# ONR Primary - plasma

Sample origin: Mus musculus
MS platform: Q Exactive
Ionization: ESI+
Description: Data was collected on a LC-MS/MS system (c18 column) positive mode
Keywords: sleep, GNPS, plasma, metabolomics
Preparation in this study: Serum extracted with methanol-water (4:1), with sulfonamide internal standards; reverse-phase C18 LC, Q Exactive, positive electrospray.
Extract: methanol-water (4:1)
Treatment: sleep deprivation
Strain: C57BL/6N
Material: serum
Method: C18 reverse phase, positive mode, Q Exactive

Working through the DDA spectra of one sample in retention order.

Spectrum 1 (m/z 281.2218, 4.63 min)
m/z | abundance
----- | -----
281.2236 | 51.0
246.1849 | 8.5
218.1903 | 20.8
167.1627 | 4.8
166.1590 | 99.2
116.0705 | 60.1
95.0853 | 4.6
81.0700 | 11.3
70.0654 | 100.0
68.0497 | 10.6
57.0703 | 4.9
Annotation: Ion formula probably C16H29N2O2+. Class: Carboxylic acids and derivatives.
Assigned peaks: 57.0703: C4H9+; 68.0497: C4H6N+; 70.0654: C4H8N+; 81.0700: C6H9+; 95.0853: C7H11+; 116.0705: C5H10NO2+; 166.1590: C11H20N+; 218.1903: C15H24N+ (CH5NO2 lost); 246.1849: C16H24NO+ (H2O + NH3 lost); 281.2236: C16H29N2O2+ (precursor)

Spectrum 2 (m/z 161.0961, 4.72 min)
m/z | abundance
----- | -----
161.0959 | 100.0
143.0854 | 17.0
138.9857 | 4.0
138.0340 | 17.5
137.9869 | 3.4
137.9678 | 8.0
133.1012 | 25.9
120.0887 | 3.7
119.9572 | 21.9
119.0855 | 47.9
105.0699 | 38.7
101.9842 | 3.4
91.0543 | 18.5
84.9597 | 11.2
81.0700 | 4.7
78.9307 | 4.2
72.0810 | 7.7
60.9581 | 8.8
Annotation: The ion is C11H13O+.
Assigned peaks: 81.0700: C6H9+ (C5H4O lost); 91.0543: C7H7+ (C4H6O lost); 105.0699: C8H9+ (C3H4O lost); 119.0855: C9H11+ (C2H2O lost); 133.1012: C10H13+ (CO lost); 143.0854: C11H11+ (H2O lost); 161.0959: C11H13O+ (precursor)

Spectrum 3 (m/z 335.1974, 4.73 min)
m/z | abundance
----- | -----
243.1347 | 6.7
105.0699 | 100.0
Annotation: Likely formula C19H22N6 ([M+H]+, ion C19H23N6+).
Assigned peaks: 105.0699: C8H9+; 243.1347: C12H15N6+ (C7H8 lost)
Ranked candidates for C19H22N6 [M+H]+: 2-N,4-N-bis(2-phenylethyl)-1,3,5-triazine-2,4,6-triamine, Nc1nc(NCCc2ccccc2)nc(NCCc2ccccc2)n1 (5%); Cc1ccccc1CNc1nc(N)nc(NCc2ccccc2C)n1 (in silico) (5%); Cc1ccc(CNc2nc(N)nc(NCc3ccc(C)cc3)n2)cc1 (in silico) (3%); not listed (87%)

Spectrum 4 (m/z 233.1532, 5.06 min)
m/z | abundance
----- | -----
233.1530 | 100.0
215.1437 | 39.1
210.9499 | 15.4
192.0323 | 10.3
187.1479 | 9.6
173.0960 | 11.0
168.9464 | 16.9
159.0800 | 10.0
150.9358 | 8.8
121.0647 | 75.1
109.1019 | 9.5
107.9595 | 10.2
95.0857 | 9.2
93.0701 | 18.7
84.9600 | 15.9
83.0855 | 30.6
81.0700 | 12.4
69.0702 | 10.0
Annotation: The ion is C15H21O2+.
Assigned peaks: 69.0702: C5H9+; 81.0700: C6H9+; 83.0855: C6H11+; 93.0701: C7H9+; 95.0857: C7H11+; 109.1019: C8H13+; 121.0647: C8H9O+; 159.0800: C11H11O+ (C4H10O lost); 173.0960: C12H13O+ (C3H8O lost); 187.1479: C14H19+ (CH2O2 lost); 215.1437: C15H19O+ (H2O lost); 233.1530: C15H21O2+ (precursor)
Ranked candidates for C15H20O2 [M+H]+: Atlanticone C, CC1(C)C=C2C(=O)C(CO)=C3CCC3(C)C2C1 (11%); Phomophyllin F, CC1=C2C(O)CC2(C)C2CC(C)(C)C=C2C1=O (6%); not listed (83%)

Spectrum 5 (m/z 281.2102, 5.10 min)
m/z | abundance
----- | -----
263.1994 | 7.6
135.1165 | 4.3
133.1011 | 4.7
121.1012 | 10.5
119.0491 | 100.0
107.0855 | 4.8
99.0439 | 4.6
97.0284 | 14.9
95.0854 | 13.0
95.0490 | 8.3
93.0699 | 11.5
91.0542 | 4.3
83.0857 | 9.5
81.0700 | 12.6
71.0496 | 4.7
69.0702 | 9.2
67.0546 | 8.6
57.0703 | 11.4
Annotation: The ion is C17H29O3+.
Assigned peaks: 57.0703: C4H9+; 67.0546: C5H7+; 69.0702: C5H9+; 71.0496: C4H7O+; 81.0700: C6H9+; 83.0857: C6H11+; 91.0542: C7H7+; 93.0699: C7H9+; 95.0490: C6H7O+; 95.0854: C7H11+; 97.0284: C5H5O2+; 99.0439: C5H7O2+; 107.0855: C8H11+; 119.0491: C8H7O+; 121.1012: C9H13+; 133.1011: C10H13+; 135.1165: C10H15+

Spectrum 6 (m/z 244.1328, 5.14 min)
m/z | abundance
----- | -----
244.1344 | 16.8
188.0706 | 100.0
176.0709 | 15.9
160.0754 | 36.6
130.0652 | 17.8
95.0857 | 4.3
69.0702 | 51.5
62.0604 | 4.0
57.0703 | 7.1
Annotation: The ion is C15H18NO2+. Class: Indoles and derivatives.
Assigned peaks: 57.0703: C4H9+; 62.0604: C2H8NO+; 69.0702: C5H9+; 95.0857: C7H11+; 130.0652: C9H8N+; 160.0754: C10H10NO+ (C5H8O lost); 176.0709: C10H10NO2+ (C5H8 lost); 188.0706: C11H10NO2+ (C4H8 lost); 244.1344: C15H18NO2+ (precursor)

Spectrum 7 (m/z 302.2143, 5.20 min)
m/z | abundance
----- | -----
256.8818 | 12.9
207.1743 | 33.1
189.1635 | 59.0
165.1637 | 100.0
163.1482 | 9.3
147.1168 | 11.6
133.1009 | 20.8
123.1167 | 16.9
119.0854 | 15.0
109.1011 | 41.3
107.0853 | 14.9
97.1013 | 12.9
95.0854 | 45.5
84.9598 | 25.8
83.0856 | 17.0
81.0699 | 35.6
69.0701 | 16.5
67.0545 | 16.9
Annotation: Ion formula probably C16H32NO2S+.
Assigned peaks: 67.0545: C5H7+; 69.0701: C5H9+; 81.0699: C6H9+; 83.0856: C6H11+; 95.0854: C7H11+; 97.1013: C7H13+; 107.0853: C8H11+; 109.1011: C8H13+; 119.0854: C9H11+; 123.1167: C9H15+; 133.1009: C10H13+; 147.1168: C11H15+; 163.1482: C12H19+; 165.1637: C12H21+; 189.1635: C14H21+; 207.1743: C14H23O+ (C2H9NOS lost)

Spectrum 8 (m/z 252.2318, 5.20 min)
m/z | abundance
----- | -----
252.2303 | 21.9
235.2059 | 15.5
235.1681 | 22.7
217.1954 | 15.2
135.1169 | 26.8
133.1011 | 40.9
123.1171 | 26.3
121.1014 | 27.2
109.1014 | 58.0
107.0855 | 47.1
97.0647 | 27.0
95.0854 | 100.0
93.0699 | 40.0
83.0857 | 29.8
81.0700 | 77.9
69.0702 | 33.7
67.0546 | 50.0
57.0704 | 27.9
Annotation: The ion is C16H30NO+. Class: Fatty Acyls.
Assigned peaks: 57.0704: C4H9+; 67.0546: C5H7+; 69.0702: C5H9+; 81.0700: C6H9+; 83.0857: C6H11+; 93.0699: C7H9+; 95.0854: C7H11+; 97.0647: C6H9O+; 107.0855: C8H11+; 109.1014: C8H13+; 121.1014: C9H13+; 123.1171: C9H15+; 133.1011: C10H13+; 135.1169: C10H15+; 217.1954: C16H25+ (H2O + NH3 lost); 235.2059: C16H27O+ (NH3 lost); 252.2303: C16H30NO+ (precursor)

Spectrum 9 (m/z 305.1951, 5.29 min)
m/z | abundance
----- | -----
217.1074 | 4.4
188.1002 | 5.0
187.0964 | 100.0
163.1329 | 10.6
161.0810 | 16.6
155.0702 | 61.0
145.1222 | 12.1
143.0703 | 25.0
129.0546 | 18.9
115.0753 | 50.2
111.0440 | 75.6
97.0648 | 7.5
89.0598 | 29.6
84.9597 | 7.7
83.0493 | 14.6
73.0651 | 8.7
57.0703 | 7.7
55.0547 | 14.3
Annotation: Likely formula C15H28O6 ([M+H]+, ion C15H29O6+). Class: Fatty Acyls.
Assigned peaks: 55.0547: C4H7+; 57.0703: C4H9+; 73.0651: C4H9O+; 83.0493: C5H7O+; 89.0598: C4H9O2+; 97.0648: C6H9O+; 111.0440: C6H7O2+; 115.0753: C6H11O2+; 129.0546: C6H9O3+; 143.0703: C7H11O3+; 145.1222: C8H17O2+; 155.0702: C8H11O3+; 161.0810: C7H13O4+; 163.1329: C8H19O3+; 187.0964: C9H15O4+; 217.1074: C10H17O5+ (C5H12O lost)

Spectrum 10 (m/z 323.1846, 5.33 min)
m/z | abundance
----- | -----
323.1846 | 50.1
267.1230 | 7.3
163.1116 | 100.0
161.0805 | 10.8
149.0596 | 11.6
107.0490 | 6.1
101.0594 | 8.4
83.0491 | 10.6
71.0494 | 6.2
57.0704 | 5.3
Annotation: Ion formula probably C18H27O5+.
Assigned peaks: 57.0704: C4H9+; 71.0494: C4H7O+; 83.0491: C5H7O+; 101.0594: C5H9O2+; 107.0490: C7H7O+; 149.0596: C9H9O2+; 161.0805: C7H13O4+; 163.1116: C11H15O+; 267.1230: C14H19O5+ (C4H8 lost); 323.1846: C18H27O5+ (precursor)
Ranked candidates for C18H26O5 [M+H]+: CC(C)(C)c1cc(CCC(=O)OCC2(CO)COC2)ccc1O (in silico) (14%); not listed (86%)

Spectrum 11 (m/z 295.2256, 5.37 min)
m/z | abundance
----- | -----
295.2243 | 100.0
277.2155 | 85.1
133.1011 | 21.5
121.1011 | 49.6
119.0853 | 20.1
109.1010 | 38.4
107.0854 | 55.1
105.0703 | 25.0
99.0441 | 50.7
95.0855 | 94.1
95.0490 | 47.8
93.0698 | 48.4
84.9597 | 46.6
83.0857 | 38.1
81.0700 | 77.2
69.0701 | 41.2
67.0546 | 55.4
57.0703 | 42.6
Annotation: Level 3: C18H30O3 | [M+H]+ | FA 18:3;O or isomer. Compound class: fatty acid.
Assigned peaks: 57.0703: C4H9+; 67.0546: C5H7+; 69.0701: C5H9+; 81.0700: C6H9+; 83.0857: C6H11+; 93.0698: C7H9+; 95.0490: C6H7O+; 95.0855: C7H11+; 105.0703: C8H9+; 107.0854: C8H11+; 109.1010: C8H13+; 119.0853: C9H11+; 121.1011: C9H13+; 133.1011: C10H13+; 277.2155: C18H29O2+ (H2O lost); 295.2243: C18H31O3+ (precursor)

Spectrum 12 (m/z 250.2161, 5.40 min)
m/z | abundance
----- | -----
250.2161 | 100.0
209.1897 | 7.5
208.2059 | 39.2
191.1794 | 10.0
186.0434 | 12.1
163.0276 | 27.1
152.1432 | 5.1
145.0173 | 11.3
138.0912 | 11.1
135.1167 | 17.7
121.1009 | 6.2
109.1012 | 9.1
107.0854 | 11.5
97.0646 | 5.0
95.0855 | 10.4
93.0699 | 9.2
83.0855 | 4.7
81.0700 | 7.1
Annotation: The ion is C16H28NO+. Another ion of the same compound would help confirm this.
Assigned peaks: 81.0700: C6H9+; 83.0855: C6H11+; 93.0699: C7H9+; 95.0855: C7H11+; 97.0646: C6H9O+; 107.0854: C8H11+; 109.1012: C8H13+; 121.1009: C9H13+; 135.1167: C10H15+; 138.0912: C8H12NO+; 152.1432: C10H18N+ (C6H10O lost); 191.1794: C14H23+ (C2H5NO lost); 208.2059: C14H26N+ (C2H2O lost); 209.1897: C14H25O+ (C2H3N lost); 250.2161: C16H28NO+ (precursor)

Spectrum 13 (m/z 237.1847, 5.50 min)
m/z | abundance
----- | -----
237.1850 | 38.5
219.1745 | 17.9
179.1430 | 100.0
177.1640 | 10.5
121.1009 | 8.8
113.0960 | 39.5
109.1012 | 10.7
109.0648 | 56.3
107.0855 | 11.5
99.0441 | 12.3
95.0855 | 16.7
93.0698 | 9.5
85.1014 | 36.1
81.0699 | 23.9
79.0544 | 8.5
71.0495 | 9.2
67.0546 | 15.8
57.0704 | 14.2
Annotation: The ion is C15H25O2+.
Assigned peaks: 57.0704: C4H9+; 67.0546: C5H7+; 71.0495: C4H7O+; 79.0544: C6H7+; 81.0699: C6H9+; 85.1014: C6H13+; 93.0698: C7H9+; 95.0855: C7H11+; 99.0441: C5H7O2+; 107.0855: C8H11+; 109.0648: C7H9O+; 109.1012: C8H13+; 113.0960: C7H13O+; 121.1009: C9H13+; 177.1640: C13H21+ (C2H4O2 lost); 179.1430: C12H19O+ (C3H6O lost); 219.1745: C15H23O+ (H2O lost); 237.1850: C15H25O2+ (precursor)

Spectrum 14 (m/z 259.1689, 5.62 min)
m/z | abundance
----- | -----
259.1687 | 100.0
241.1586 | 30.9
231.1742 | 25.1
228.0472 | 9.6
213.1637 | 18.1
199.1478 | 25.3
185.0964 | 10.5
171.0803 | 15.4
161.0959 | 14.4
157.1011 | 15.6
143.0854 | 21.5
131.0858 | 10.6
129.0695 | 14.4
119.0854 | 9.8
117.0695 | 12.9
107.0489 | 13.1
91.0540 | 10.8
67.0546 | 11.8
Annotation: The ion is C17H23O2+.
Assigned peaks: 67.0546: C5H7+; 91.0540: C7H7+; 107.0489: C7H7O+; 117.0695: C9H9+; 119.0854: C9H11+; 129.0695: C10H9+; 131.0858: C10H11+; 143.0854: C11H11+; 157.1011: C12H13+; 161.0959: C11H13O+ (C6H10O lost); 171.0803: C12H11O+ (C5H12O lost); 185.0964: C13H13O+ (C4H10O lost); 199.1478: C15H19+ (C2H4O2 lost); 213.1637: C16H21+ (CH2O2 lost); 231.1742: C16H23O+ (CO lost); 241.1586: C17H21O+ (H2O lost); 259.1687: C17H23O2+ (precursor)

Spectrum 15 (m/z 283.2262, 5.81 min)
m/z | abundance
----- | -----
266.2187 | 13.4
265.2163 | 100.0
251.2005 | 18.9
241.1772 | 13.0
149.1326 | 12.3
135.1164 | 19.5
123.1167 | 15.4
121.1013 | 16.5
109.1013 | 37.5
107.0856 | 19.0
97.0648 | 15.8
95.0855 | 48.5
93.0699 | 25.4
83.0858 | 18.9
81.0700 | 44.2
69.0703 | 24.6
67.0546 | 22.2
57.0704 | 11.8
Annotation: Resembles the [M+H-H2O]+ spectrum of FA 16:1 (m/z 237.2213); the precursor differs by +CH2O2. Ion formula C17H31O3+. The formula is firmer than the structure.
Assigned peaks: 57.0704: C4H9+; 67.0546: C5H7+; 69.0703: C5H9+; 81.0700: C6H9+; 83.0858: C6H11+; 93.0699: C7H9+; 95.0855: C7H11+; 97.0648: C6H9O+; 107.0856: C8H11+; 109.1013: C8H13+; 121.1013: C9H13+; 123.1167: C9H15+; 135.1164: C10H15+; 149.1326: C11H17+; 265.2163: C17H29O2+ (H2O lost)

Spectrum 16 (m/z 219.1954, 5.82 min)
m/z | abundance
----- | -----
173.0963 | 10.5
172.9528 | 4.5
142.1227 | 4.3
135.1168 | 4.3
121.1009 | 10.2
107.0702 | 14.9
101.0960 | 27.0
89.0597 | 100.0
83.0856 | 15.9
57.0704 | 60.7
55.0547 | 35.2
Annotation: Likely formula C12H26O3 ([M+H]+, ion C12H27O3+). Class: Organooxygen compounds.
Assigned peaks: 55.0547: C4H7+; 57.0704: C4H9+; 83.0856: C6H11+; 101.0960: C6H13O+; 107.0702: C4H11O3+; 121.1009: C9H13+ (C3H14O3 lost); 135.1168: C10H15+ (C2H12O3 lost)
Ranked candidates for C12H26O3 [M+H]+: 1-[2-(2-butoxyethoxy)ethoxy]butane, CCCCOCCOCCOCCCC (48%); not listed (52%)

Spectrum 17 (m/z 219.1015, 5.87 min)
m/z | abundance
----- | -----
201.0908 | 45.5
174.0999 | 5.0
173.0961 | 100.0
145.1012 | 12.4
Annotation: Likely formula C13H14O3 ([M+H]+, ion C13H15O3+).
Assigned peaks: 145.1012: C11H13+ (C2H2O3 lost); 173.0961: C12H13O+ (CH2O2 lost); 201.0908: C13H13O2+ (H2O lost)

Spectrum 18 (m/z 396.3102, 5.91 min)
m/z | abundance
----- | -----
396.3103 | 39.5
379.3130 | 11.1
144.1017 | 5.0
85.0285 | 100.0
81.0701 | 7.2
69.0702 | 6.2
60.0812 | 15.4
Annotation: The ion is C23H42NO4+. Class: Fatty Acyls.
Assigned peaks: 60.0812: C3H10N+; 69.0702: C5H9+; 81.0701: C6H9+; 85.0285: C4H5O2+; 144.1017: C7H14NO2+; 396.3103: C23H42NO4+ (precursor)

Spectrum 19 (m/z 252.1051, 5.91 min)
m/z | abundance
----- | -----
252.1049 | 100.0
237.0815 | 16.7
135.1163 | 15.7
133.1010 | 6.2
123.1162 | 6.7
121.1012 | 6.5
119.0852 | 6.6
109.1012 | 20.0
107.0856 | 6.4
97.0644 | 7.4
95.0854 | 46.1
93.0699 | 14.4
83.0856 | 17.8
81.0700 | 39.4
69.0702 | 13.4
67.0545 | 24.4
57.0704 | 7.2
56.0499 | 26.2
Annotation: Ion formula probably C13H18NO2S+.
Assigned peaks: 56.0499: C3H6N+; 57.0704: C4H9+; 67.0545: C5H7+; 69.0702: C5H9+; 81.0700: C6H9+; 83.0856: C6H11+; 93.0699: C7H9+; 95.0854: C7H11+; 97.0644: C6H9O+; 107.0856: C8H11+; 109.1012: C8H13+; 119.0852: C9H11+; 121.1012: C9H13+; 123.1162: C9H15+; 133.1010: C10H13+; 135.1163: C10H15+; 237.0815: C12H15NO2S+•; 252.1049: C13H18NO2S+ (precursor)

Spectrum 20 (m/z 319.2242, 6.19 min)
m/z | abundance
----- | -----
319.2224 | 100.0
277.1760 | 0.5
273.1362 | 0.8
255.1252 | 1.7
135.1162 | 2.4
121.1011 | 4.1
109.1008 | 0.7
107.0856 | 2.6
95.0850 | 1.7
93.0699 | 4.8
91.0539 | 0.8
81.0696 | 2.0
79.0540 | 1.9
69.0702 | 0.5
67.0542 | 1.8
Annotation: The ion is C18H32NaO3+. Another ion of the same compound would help confirm this.
Assigned peaks: 67.0542: C5H7+; 69.0702: C5H9+; 79.0540: C6H7+; 81.0696: C6H9+; 91.0539: C7H7+; 93.0699: C7H9+; 95.0850: C7H11+; 107.0856: C8H11+; 109.1008: C8H13+; 121.1011: C9H13+; 135.1162: C10H15+; 319.2224: C18H32NaO3+ (precursor)

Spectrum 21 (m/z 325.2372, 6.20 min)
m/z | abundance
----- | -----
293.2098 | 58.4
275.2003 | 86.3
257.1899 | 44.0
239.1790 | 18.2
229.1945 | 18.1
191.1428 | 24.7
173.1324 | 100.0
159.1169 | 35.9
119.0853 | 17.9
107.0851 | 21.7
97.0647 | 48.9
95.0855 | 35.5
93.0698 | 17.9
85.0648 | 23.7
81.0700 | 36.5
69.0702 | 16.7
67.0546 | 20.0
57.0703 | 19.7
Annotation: The ion is C19H33O4+.
Assigned peaks: 57.0703: C4H9+; 67.0546: C5H7+; 69.0702: C5H9+; 81.0700: C6H9+; 85.0648: C5H9O+; 93.0698: C7H9+; 95.0855: C7H11+; 97.0647: C6H9O+; 107.0851: C8H11+; 119.0853: C9H11+; 159.1169: C12H15+; 173.1324: C13H17+; 191.1428: C13H19O+; 229.1945: C17H25+ (C2H8O4 lost); 239.1790: C18H23+ (CH10O4 lost); 257.1899: C18H25O+ (CH8O3 lost); 275.2003: C18H27O2+ (CH6O2 lost)

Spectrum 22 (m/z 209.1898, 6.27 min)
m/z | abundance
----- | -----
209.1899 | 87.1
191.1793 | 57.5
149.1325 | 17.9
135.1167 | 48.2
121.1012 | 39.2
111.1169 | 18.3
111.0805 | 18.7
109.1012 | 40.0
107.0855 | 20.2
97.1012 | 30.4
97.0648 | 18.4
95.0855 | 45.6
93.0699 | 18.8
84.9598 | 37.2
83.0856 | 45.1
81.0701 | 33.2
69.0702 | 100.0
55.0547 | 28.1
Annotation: The ion is C14H25O+. Class: Fatty Acyls.
Assigned peaks: 55.0547: C4H7+; 69.0702: C5H9+; 81.0701: C6H9+; 83.0856: C6H11+; 93.0699: C7H9+; 95.0855: C7H11+; 97.0648: C6H9O+; 97.1012: C7H13+; 107.0855: C8H11+; 109.1012: C8H13+; 111.0805: C7H11O+ (C7H14 lost); 111.1169: C8H15+ (C6H10O lost); 121.1012: C9H13+ (C5H12O lost); 135.1167: C10H15+ (C4H10O lost); 149.1325: C11H17+ (C3H8O lost); 191.1793: C14H23+ (H2O lost); 209.1899: C14H25O+ (precursor)

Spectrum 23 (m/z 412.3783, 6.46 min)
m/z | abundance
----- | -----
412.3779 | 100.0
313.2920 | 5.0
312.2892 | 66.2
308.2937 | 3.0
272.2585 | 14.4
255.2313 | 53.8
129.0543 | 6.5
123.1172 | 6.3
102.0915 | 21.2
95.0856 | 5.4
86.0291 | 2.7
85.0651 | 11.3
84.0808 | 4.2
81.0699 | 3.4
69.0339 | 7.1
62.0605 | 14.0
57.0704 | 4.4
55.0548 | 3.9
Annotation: Likely formula C25H49NO3 ([M+H]+, ion C25H50NO3+). Class: Fatty Acyls.
Assigned peaks: 55.0548: C4H7+; 57.0704: C4H9+; 62.0605: C2H8NO+; 69.0339: C4H5O+; 81.0699: C6H9+; 84.0808: C5H10N+; 85.0651: C5H9O+; 95.0856: C7H11+; 102.0915: C5H12NO+; 123.1172: C9H15+; 129.0543: C6H9O3+; 255.2313: C16H31O2+; 272.2585: C16H34NO2+; 308.2937: C20H38NO+; 312.2892: C19H38NO2+; 412.3779: C25H50NO3+ (precursor)
Ranked candidates for C25H49NO3 [M+H]+: CCCCCCCCCCCCCC(=O)OCCN1C(C)(C)CC(O)CC1(C)C (in silico) (18%); not listed (82%)

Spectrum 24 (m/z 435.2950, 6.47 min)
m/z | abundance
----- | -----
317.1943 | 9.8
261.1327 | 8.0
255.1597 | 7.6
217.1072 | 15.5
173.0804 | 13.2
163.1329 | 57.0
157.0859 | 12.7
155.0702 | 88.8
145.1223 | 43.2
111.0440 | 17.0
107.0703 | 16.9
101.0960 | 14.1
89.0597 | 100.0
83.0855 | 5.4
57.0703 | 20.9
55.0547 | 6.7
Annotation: [M+H]+ of Bis[2-(2-butoxyethoxy)ethyl] hexandioate (C22H42O8); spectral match. CCCCOCCOCCOC(=O)CCCCC(=O)OCCOCCOCCCC.
Assigned peaks: 55.0547: C4H7+; 57.0703: C4H9+ (piece *CCCC); 83.0855: C6H11+; 89.0597: C4H9O2+; 101.0960: C6H13O+ (piece *CCOCCCC); 107.0703: C4H11O3+; 111.0440: C6H7O2+; 145.1223: C8H17O2+ (piece *CCOCCOCCCC); 155.0702: C8H11O3+; 157.0859: C8H13O3+; 163.1329: C8H19O3+ (piece *OCCOCCOCCCC); 173.0804: C8H13O4+; 217.1072: C10H17O5+; 261.1327: C12H21O6+

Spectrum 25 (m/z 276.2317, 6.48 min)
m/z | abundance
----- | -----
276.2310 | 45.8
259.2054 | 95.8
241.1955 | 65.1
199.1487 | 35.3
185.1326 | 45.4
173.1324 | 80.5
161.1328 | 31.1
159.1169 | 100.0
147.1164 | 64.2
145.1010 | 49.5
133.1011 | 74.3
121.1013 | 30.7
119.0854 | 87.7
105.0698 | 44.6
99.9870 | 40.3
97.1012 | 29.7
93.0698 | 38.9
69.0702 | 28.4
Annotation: Ion formula probably C18H30NO+.
Assigned peaks: 69.0702: C5H9+; 93.0698: C7H9+; 97.1012: C7H13+; 105.0698: C8H9+; 119.0854: C9H11+; 121.1013: C9H13+; 133.1011: C10H13+; 145.1010: C11H13+; 147.1164: C11H15+; 159.1169: C12H15+; 161.1328: C12H17+; 173.1324: C13H17+; 199.1487: C15H19+ (C3H11NO lost); 241.1955: C18H25+ (H2O + NH3 lost); 259.2054: C18H27O+ (NH3 lost); 276.2310: C18H30NO+ (precursor)

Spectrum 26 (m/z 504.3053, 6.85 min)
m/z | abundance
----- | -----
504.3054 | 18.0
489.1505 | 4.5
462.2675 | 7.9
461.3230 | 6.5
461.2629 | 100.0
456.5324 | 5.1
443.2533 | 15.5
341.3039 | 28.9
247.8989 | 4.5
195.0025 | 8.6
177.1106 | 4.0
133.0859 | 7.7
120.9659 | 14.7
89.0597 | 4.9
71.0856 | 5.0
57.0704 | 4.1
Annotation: Lipid LPE 18:0 (C23H48NO7P, [M+Na]+); chains and positions are not fixed.
Assigned peaks: 57.0704: C4H9+; 71.0856: C5H11+; 89.0597: C4H9O2+; 133.0859: C6H13O3+; 195.0025: C3H9NaO6P+; 341.3039: C21H41O3+; 443.2533: C21H41NaO6P+ (C2H7NO lost); 461.2629: C21H43NaO7P+ (C2H5N lost); 504.3054: C23H48NNaO7P+ (precursor)

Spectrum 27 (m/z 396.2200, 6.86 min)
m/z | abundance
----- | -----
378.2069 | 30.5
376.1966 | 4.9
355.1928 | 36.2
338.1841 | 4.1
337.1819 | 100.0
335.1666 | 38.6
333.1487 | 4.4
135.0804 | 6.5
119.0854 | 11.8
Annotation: The ion is best explained as C21H34NO4S+.
Assigned peaks: 119.0854: C9H11+; 135.0804: C9H11O+; 335.1666: C19H27O3S+ (C2H7NO lost); 337.1819: C19H29O3S+ (C2H5NO lost); 355.1928: C19H31O4S+ (C2H3N lost)

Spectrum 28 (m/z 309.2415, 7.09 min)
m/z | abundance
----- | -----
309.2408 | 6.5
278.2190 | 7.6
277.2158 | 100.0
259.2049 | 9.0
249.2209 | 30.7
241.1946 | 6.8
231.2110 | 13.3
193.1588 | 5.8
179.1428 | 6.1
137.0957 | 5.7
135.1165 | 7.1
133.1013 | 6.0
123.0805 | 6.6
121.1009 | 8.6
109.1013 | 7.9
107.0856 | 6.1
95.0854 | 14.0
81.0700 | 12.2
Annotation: The ion is C19H33O3+. Class: Fatty Acyls.
Assigned peaks: 81.0700: C6H9+; 95.0854: C7H11+; 107.0856: C8H11+; 109.1013: C8H13+; 121.1009: C9H13+; 123.0805: C8H11O+; 133.1013: C10H13+; 135.1165: C10H15+; 137.0957: C9H13O+; 179.1428: C12H19O+; 193.1588: C13H21O+; 231.2110: C17H27+ (C2H6O3 lost); 241.1946: C18H25+ (CH8O3 lost); 249.2209: C17H29O+ (C2H4O2 lost); 259.2049: C18H27O+ (CH6O2 lost); 277.2158: C18H29O2+ (CH4O lost); 309.2408: C19H33O3+ (precursor)

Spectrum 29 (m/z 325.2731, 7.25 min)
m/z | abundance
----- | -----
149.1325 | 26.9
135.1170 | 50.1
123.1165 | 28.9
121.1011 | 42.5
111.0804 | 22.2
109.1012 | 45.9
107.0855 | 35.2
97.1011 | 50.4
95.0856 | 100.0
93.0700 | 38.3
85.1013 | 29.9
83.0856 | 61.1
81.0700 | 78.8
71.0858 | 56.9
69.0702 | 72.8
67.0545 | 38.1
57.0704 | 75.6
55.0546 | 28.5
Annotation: The ion is C20H37O3+. Class: Glycerolipids.
Assigned peaks: 55.0546: C4H7+; 57.0704: C4H9+; 67.0545: C5H7+; 69.0702: C5H9+; 71.0858: C5H11+; 81.0700: C6H9+; 83.0856: C6H11+; 85.1013: C6H13+; 93.0700: C7H9+; 95.0856: C7H11+; 97.1011: C7H13+; 107.0855: C8H11+; 109.1012: C8H13+; 111.0804: C7H11O+; 121.1011: C9H13+; 123.1165: C9H15+; 135.1170: C10H15+; 149.1325: C11H17+
